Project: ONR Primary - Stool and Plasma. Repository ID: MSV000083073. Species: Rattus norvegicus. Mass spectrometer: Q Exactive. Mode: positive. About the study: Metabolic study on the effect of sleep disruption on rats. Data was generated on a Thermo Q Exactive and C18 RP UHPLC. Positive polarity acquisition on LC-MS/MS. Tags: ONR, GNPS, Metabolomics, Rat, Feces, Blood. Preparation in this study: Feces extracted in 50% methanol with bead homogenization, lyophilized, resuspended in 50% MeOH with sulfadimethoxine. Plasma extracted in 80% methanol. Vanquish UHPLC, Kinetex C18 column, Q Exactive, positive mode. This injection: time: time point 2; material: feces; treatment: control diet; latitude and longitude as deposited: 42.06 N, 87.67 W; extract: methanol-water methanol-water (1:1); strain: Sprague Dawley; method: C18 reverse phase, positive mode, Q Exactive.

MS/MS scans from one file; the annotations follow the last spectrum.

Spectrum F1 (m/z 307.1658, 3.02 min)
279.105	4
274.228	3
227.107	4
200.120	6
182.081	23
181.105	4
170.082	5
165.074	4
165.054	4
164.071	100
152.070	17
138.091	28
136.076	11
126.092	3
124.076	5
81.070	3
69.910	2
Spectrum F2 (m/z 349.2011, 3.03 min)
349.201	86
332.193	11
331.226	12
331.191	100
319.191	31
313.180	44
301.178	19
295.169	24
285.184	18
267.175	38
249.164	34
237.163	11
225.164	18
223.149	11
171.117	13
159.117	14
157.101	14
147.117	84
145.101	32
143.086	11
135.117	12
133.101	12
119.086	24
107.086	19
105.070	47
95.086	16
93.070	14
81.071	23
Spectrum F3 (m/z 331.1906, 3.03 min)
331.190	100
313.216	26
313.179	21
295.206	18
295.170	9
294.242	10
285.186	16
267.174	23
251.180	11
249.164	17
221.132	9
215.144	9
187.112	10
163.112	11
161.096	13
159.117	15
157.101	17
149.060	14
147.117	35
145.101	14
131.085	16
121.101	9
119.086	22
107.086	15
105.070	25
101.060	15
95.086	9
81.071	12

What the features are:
F1 (307.1658): Composition C16H23N2O4+; not identified further.
Assigned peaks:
- 124.076: C7H10NO+
- 136.076: C8H10NO+
- 138.091: C8H12NO+
- 152.070: C8H10NO2+
- 164.071: C9H10NO2+
- 170.082: C8H12NO3+
- 182.081: C9H12NO3+
- 227.107: C15H15O2+ (loss of CH8N2O2)
F2 (349.2011): Composition C20H29O5+; not identified further.
Assigned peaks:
- 81.071: C6H9+
- 93.070: C7H9+
- 95.086: C7H11+
- 105.070: C8H9+
- 107.086: C8H11+
- 119.086: C9H11+
- 133.101: C10H13+
- 135.117: C10H15+
- 143.086: C11H11+
- 145.101: C11H13+
- 147.117: C11H15+
- 157.101: C12H13+
- 159.117: C12H15+
- 171.117: C13H15+
- 223.149: C17H19+
- 225.164: C17H21+
- 237.163: C18H21+
- 249.164: C19H21+
- 267.175: C19H23O+ (loss of CH6O4)
- 295.169: C20H23O2+ (loss of 3 H2O)
- 313.180: C20H25O3+ (loss of 2 H2O)
- 319.191: C19H27O4+ (loss of CH2O)
- 331.191: C20H27O4+ (loss of H2O)
- 349.201: C20H29O5+ precursor
F3 (331.1906): Composition C20H27O4+; not identified further.
Assigned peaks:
- 81.071: C6H9+
- 95.086: C7H11+
- 101.060: C5H9O2+
- 105.070: C8H9+
- 107.086: C8H11+
- 119.086: C9H11+
- 121.101: C9H13+
- 131.085: C10H11+
- 145.101: C11H13+
- 147.117: C11H15+
- 149.060: C9H9O2+
- 157.101: C12H13+
- 159.117: C12H15+
- 161.096: C11H13O+
- 163.112: C11H15O+
- 187.112: C13H15O+
- 215.144: C15H19O+
- 221.132: C17H17+
- 249.164: C19H21+ (loss of CH6O4)
- 251.180: C19H23+ (loss of CH4O4)
- 267.174: C19H23O+ (loss of CH2O2 + H2O)
- 285.186: C19H25O2+ (loss of CH2O2)
- 295.170: C20H23O2+ (loss of 2 H2O)
- 331.190: C20H27O4+ precursor
